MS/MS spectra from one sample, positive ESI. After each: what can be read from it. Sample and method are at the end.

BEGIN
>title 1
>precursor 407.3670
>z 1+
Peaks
81.0426  22
83.0877  22
91.0526  28
93.0696  28 <C7H9+>
95.0852  100 <C7H11+>
97.0269  22
105.0710  32
107.0836  40
109.1011  72 <C8H13+>
119.0847  34 <C9H11+>
121.1008  61 <C9H13+>
123.1156  35 <C9H15+>
131.0832  22
133.1006  32 <C10H13+>
135.1171  49 <C10H15+>
137.1330  33
147.1169  26 <C11H15+>
149.1332  22
157.0995  23
161.1348  31
163.1476  44 <C12H19+>
173.1304  27
175.1474  30 <C13H19+>
189.1603  64
195.1243  35
203.1776  51 <C15H23+>
217.1943  25 <C16H25+>
407.3666  30 <C30H47+ precursor>
END
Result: The ion is C30H47+. Retention time: 26.2 min.
Possible structures for C30H50O2 [M+H-2H2O]+ (probability): Betulin, C=C(C)C1CCC2(CO)CCC3(C)C(CCC4C5(C)CCC(O)C(C)(C)C5CCC43C)C12 0.06 | Faradiol, CC1=CCC2(C)C(O)CC3(C)C(CCC4C5(C)CCC(O)C(C)(C)C5CCC43C)C2C1C 0.04 | none of these 0.90

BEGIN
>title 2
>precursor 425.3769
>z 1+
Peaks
81.0691  39 <C6H9+>
91.0565  23
93.0693  60 <C7H9+>
95.0856  100 <C7H11+>
103.0539  21 <C8H7+>
105.0673  19
107.0857  63 <C8H11+>
109.1003  40 <C8H13+>
110.1045  17
113.0961  17 <C7H13O+>
119.0869  40
121.0999  48 <C9H13+>
133.0845  26
135.1156  61 <C10H15+>
137.1326  43 <C10H17+>
145.1006  23 <C11H13+>
147.1162  32 <C11H15+>
149.1316  40 <C11H17+>
177.1637  68 <C13H21+>
178.1707  19
192.1819  19
203.1799  17 <C15H23+>
229.1971  31
239.1511  24
283.2431  44
407.3664  37 <C30H47+>
408.3810  19
425.3774  88 <C30H49O+ precursor>
END
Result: The ion is C30H49O+. Retention time: 26.2 min.

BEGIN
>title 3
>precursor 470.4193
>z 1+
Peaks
71.0843  9
81.0703  5 <C6H9+>
83.0859  11 <C6H11+>
87.0796  7 <C5H11O+>
88.0765  27
95.0859  13 <C7H11+>
106.0882  8
111.0809  10 <C7H11O+>
121.1113  7
133.0849  8
151.0354  8
165.0521  8
171.1212  6
190.0952  6
219.0508  6
226.2147  6 <C14H28NO+>
227.2035  6
250.1390  6
270.1511  7
270.2428  100 <C16H32NO2+>
271.2493  8
272.2433  8
283.1753  7
288.2592  20
300.1438  7
338.2773  6
339.2314  9
343.6765  6
END
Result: The ion is C28H56NO4+. Retention time: 26.2 min.

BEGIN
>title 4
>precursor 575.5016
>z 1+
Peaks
57.0688  46 <C4H9+>
67.0550  8 <C5H7+>
69.0332  9 <C4H5O+>
69.0692  15 <C5H9+>
71.0854  24 <C5H11+>
79.0535  27 <C6H7+>
81.0687  17 <C6H9+>
83.0845  9 <C6H11+>
85.0739  8
85.0902  13
85.0998  25
91.0544  8 <C7H7+>
95.0852  75 <C7H11+>
103.9597  10
109.1032  20
110.1024  13
121.1005  18 <C9H13+>
135.1160  21 <C10H15+>
153.1284  11
161.1375  8
163.1474  14 <C12H19+>
165.1676  10
177.0522  9
178.1168  10
213.1071  10
312.2716  9
573.4899  20
575.5029  100 <C37H67O4+ precursor>
END
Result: The ion is C37H67O4+. Retention time: 26.2 min.

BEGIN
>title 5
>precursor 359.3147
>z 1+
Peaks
55.0537  18 <C4H7+>
57.0333  16 <C3H5O+>
57.0696  64 <C4H9+>
67.0552  10
69.0690  8 <C5H9+>
71.0854  100 <C5H11+>
81.0691  34 <C6H9+>
83.0848  27 <C6H11+>
85.0999  30 <C6H13+>
89.0598  9
95.0848  51 <C7H11+>
96.0902  7
97.1004  17 <C7H13+>
109.1003  34 <C8H13+>
113.1323  8
116.0537  15
123.1155  13 <C9H15+>
127.1491  7
137.1329  11 <C10H17+>
177.0919  6
194.1960  7
215.1093  6
238.9840  7
249.2569  9 <C18H33+>
267.2688  31 <C18H35O+>
285.2816  12
341.3064  23
342.3063  12
END
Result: [M+H]+ of C21H42O4. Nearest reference: MG 18:0; the fit is partial. Retention time: 26.3 min.

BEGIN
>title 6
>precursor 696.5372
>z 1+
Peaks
56.0497  7 <C3H6N+>
71.0957  12
91.0546  5 <C7H7+>
94.0720  6
96.0868  6
111.1151  4
121.1018  5
122.0971  5
127.0398  5
138.1381  8
147.1188  6
164.1413  4
227.1814  6
229.0333  5 <C9H9O7+>
250.2517  7 <C17H32N+>
251.2585  5
262.2516  100 <C18H32N+>
263.2550  17
264.2612  7
273.2654  4
280.2403  7
280.2587  4
300.1940  4 <C19H26NO2+>
412.1803  6
516.4811  12
517.4821  8 <C31H65O5+>
518.4993  6
696.5409  24 <C40H74NO8+ precursor>
END
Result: The ion is C40H74NO8+. Likely class: Sphingolipids. Retention time: 26.4 min.

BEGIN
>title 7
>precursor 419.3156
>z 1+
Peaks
44.9621  6
45.0329  5 <C2H5O+>
55.0540  7 <C4H7+>
57.0690  68 <C4H9+>
59.0111  5
71.0861  87 <C5H11+>
72.0892  7
81.0692  4 <C6H9+>
85.1013  37 <C6H13+>
86.0690  5
86.9882  5
97.0992  5
111.1165  4 <C8H15+>
119.0961  4
123.0811  5
125.0619  4
127.1484  32 <C9H19+>
133.0988  8
139.1452  5
149.0231  100 <C8H5O3+>
150.0269  6
151.0742  37 <C9H11O2+>
151.0926  8
152.0789  13
165.0156  4
166.0525  5
167.0358  12
417.2924  4
END
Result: Ion C26H43O4+; neutral C26H42O4, RDBE 6; structure open. Retention time: 26.5 min.

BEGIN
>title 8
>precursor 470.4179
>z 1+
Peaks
45.0330  21 <C2H5O+>
57.0701  7 <C4H9+>
83.0871  7
88.0759  13 <C4H10NO+>
88.0891  7
106.0859  11 <C4H12NO2+>
134.0865  7
135.9821  4
187.0367  9
226.2123  16
227.1984  7
263.0830  6
270.2417  100 <C16H32NO2+>
271.2499  11
283.1721  4
284.1799  5
288.2565  7
289.2678  6
311.1789  7
393.1757  4
END
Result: The ion is C28H56NO4+. Retention time: 26.5 min.

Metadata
Organism: Nepenthes x ventrata
Mass spectrometer: Bruker Daltonics maXis series
Extract: polar (methanol buffer)
Treatment: fed Drosophila melanogaster
Time: 72 h
Material: pitcher tissue
Method: concentrated injection, positive mode
Dataset: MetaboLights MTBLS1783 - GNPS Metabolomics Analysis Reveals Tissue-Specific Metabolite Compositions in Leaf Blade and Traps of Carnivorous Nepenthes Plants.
